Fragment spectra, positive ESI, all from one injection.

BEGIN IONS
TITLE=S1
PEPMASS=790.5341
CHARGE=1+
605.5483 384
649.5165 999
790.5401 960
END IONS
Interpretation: Fragments are those of a phosphatidylethanolamine. Mass fits PE 40:7, C45H76NO8P, as [M+H]+. RT 383 s.
Assigned peaks: 790.5401 C45H77NO8P+ (precursor); 605.5483 C39H73O4+

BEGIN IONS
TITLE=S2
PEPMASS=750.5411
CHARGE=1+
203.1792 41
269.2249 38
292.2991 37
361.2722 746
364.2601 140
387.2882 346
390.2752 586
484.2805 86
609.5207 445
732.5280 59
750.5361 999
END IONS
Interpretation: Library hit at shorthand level: PE O-38:6 | C43H76NO7P | [M+H]+. Only the total of carbons and double bonds is known. Belongs to ether phosphatidylethanolamine. RT 406 s.
Assigned peaks: 750.5361 C43H77NO7P+ (precursor); 390.2752 C20H41NO4P+; 387.2882 C25H39O3+; 364.2601 C18H39NO4P+; 361.2722 C23H37O3+; 292.2991 C20H38N+; 269.2249 C20H29+; 203.1792 C15H23+

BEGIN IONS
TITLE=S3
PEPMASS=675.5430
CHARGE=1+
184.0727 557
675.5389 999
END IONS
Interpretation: Ion C37H76N2O6P+, likely [M+H]+ of C37H75N2O6P; structure open. RT 319 s.
Assigned peaks: 675.5389 C37H76N2O6P+ (precursor); 184.0727 C5H15NO4P+

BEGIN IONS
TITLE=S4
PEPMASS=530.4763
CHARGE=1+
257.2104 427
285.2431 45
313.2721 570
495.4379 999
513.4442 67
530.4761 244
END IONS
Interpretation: [M+NH4]+ of DG 12:0_16:0, C31H60O5 (rule-based lipid annotation). RT 405 s.
Assigned peaks: 530.4761 C31H64NO5+ (precursor); 495.4379 C31H59O4+ loss of H2O + NH3; 313.2721 C19H37O3+; 285.2431 C17H33O3+; 257.2104 C15H29O3+

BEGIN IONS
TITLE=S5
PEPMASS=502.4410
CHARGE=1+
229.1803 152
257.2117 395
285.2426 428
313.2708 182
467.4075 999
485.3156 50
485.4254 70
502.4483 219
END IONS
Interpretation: Ion C29H60NO5+, likely [M+NH4]+ of C29H56O5; structure open. RT 365 s.
Assigned peaks: 502.4483 C29H60NO5+ (precursor); 467.4075 C29H55O4+ loss of H2O + NH3; 285.2426 C17H33O3+; 257.2117 C15H29O3+; 229.1803 C13H25O3+

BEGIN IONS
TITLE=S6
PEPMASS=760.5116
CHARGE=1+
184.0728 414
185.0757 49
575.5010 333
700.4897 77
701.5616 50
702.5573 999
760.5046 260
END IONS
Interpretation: Fragments are those of a phosphatidylserine. Mass fits PS 34:2, C40H74NO10P, as [M+H]+. RT 323 s.
Assigned peaks: 760.5046 C40H75NO10P+ (precursor); 700.4897 C38H71NO8P+ loss of C2H4O2; 575.5010 C37H67O4+

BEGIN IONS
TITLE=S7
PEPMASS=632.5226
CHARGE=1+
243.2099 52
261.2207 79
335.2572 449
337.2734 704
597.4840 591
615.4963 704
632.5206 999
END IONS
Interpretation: DG 18:2_18:3, C39H66O5, [M+NH4]+; diacylglycerol by its class-specific fragments. Chain lengths come from the fragments; sn-positions and double-bond positions are open. RT 416 s.
Assigned peaks: 632.5206 C39H70NO5+ (precursor); 615.4963 C39H67O5+ loss of NH3; 597.4840 C39H65O4+ loss of H2O + NH3; 337.2734 C21H37O3+; 335.2572 C21H35O3+; 261.2207 C18H29O+; 243.2099 C18H27+

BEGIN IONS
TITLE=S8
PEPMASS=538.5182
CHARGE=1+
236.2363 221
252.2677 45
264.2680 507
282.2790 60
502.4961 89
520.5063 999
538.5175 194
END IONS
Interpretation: ceramide; Cer 34:1;O2; C34H67NO3; [M+H]+. Sum composition; the individual chains are not resolved. RT 411 s.
Assigned peaks: 538.5175 C34H68NO3+ (precursor); 520.5063 C34H66NO2+ loss of H2O; 502.4961 C34H64NO+ loss of 2 H2O; 282.2790 C18H36NO+; 264.2680 C18H34N+; 252.2677 C17H34N+; 236.2363 C16H30N+

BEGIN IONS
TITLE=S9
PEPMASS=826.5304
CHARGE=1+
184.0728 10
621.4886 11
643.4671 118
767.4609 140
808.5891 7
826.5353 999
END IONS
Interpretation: Ion C46H78NNaO8P+, likely [M+Na]+ of C46H78NO8P; structure open. RT 346 s.
Assigned peaks: 826.5353 C46H78NNaO8P+ (precursor); 767.4609 C43H69NaO8P+ loss of C3H9N

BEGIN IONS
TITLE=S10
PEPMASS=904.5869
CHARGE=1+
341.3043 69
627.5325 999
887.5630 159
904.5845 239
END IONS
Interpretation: PI 38:4, C47H83O13P, [M+NH4]+; phosphatidylinositol by its class-specific fragments. RT 354 s.
Assigned peaks: 904.5845 C47H87NO13P+ (precursor); 887.5630 C47H84O13P+ loss of NH3; 627.5325 C41H71O4+; 341.3043 C21H41O3+

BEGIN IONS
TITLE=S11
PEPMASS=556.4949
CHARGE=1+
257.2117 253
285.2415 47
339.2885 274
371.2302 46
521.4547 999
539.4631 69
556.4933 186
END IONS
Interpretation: Head-group and chain ions give diacylglycerol: DG 12:0_18:1, C33H62O5, [M+NH4]+. Double-bond positions are not determined. RT 413 s.
Assigned peaks: 556.4933 C33H66NO5+ (precursor); 521.4547 C33H61O4+ loss of H2O + NH3; 339.2885 C21H39O3+; 285.2415 C17H33O3+; 257.2117 C15H29O3+

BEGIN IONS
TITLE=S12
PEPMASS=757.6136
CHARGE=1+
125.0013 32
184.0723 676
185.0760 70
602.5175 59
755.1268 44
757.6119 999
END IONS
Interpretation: Ion C43H86N2O6P+, likely [M+H]+ of C43H85N2O6P; structure open. Likely class: Sphingolipids. RT 390 s.
Assigned peaks: 184.0723 C5H15NO4P+

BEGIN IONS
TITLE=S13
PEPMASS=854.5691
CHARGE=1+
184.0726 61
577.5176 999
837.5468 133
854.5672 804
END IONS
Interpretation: phosphatidylinositol; PI 34:1; C43H81O13P; [M+NH4]+. Sum composition; the individual chains are not resolved. RT 341 s.
Assigned peaks: 854.5672 C43H85NO13P+ (precursor); 837.5468 C43H82O13P+ loss of NH3; 577.5176 C37H69O4+

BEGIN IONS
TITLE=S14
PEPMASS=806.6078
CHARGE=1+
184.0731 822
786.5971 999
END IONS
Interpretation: Formula only (level 4): ion C47H85NO7P+; adduct uncertain. RT 419 s.
Assigned peaks: 184.0731 C5H15NO4P+

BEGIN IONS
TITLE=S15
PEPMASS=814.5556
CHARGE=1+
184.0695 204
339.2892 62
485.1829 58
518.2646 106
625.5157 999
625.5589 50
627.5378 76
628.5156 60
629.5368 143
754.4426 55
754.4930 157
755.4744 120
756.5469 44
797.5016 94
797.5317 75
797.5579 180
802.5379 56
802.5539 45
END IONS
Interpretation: PG 38:5, C44H77O10P, [M+NH4]+; phosphatidylglycerol (or its isomer BMP) by its class-specific fragments. Only the total of carbons and double bonds is known. RT 331 s.
Assigned peaks: 797.5579 C44H80NO9P+•; 797.5317 C44H78O10P+ loss of NH3; 629.5368 C37H73O7+; 628.5156 C36H70NO7+; 627.5378 C41H71O4+; 625.5589 C42H73O3+; 518.2646 C25H43O9P+•; 339.2892 C21H39O3+

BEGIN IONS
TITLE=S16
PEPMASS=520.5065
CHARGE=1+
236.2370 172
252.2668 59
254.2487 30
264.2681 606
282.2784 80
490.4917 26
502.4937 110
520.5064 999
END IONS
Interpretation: The ion is C34H66NO2+. Likely class: Sphingolipids. RT 411 s.
Assigned peaks: 520.5064 C34H66NO2+ (precursor); 282.2784 C18H36NO+; 264.2681 C18H34N+; 254.2487 C16H32NO+; 252.2668 C17H34N+; 236.2370 C16H30N+

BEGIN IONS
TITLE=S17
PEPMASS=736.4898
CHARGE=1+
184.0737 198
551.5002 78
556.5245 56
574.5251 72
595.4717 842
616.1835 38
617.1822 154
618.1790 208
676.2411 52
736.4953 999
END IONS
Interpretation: The ion is C41H71NO8P+. Likely class: Glycerophospholipids. RT 339 s.
Assigned peaks: 736.4953 C41H71NO8P+ (precursor); 595.4717 C39H63O4+; 551.5002 C35H67O4+; 184.0737 C5H15NO4P+

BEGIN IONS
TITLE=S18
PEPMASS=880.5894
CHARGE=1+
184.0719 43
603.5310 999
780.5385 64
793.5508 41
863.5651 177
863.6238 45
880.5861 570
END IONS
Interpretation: [M+NH4]+ of PI 36:2, C45H83O13P (rule-based lipid annotation). Sum composition; the individual chains are not resolved. RT 354 s.
Assigned peaks: 880.5861 C45H87NO13P+ (precursor); 863.5651 C45H84O13P+ loss of NH3; 780.5385 C40H79NO11P+; 603.5310 C39H71O4+

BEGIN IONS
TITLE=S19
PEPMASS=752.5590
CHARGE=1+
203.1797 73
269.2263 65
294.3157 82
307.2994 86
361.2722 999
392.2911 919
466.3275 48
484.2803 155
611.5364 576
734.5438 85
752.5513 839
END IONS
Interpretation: [M+H]+ of PE O-38:5, C43H78NO7P; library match, given at the level the spectrum supports. Belongs to ether phosphatidylethanolamine. RT 436 s.
Assigned peaks: 752.5513 C43H79NO7P+ (precursor); 484.2803 C25H43NO6P+; 466.3275 C23H49NO6P+; 392.2911 C20H43NO4P+; 361.2722 C23H37O3+; 307.2994 C21H39O+; 294.3157 C20H40N+; 269.2263 C20H29+; 203.1797 C15H23+

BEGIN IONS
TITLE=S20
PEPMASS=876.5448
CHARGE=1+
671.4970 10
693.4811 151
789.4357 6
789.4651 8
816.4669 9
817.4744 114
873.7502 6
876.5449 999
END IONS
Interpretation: Ion C50H80NNaO8P+, likely [M+Na]+ of C50H80NO8P; structure open. Likely class: Glycerophospholipids. RT 349 s.
Assigned peaks: 876.5449 C50H80NNaO8P+ (precursor); 817.4744 C47H71NaO8P+ loss of C3H9N

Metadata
Sample origin: Homo sapiens
Clinical group: Sudden Infant Death Syndrome
Method: positive mode
Material: postmortem serum
Title: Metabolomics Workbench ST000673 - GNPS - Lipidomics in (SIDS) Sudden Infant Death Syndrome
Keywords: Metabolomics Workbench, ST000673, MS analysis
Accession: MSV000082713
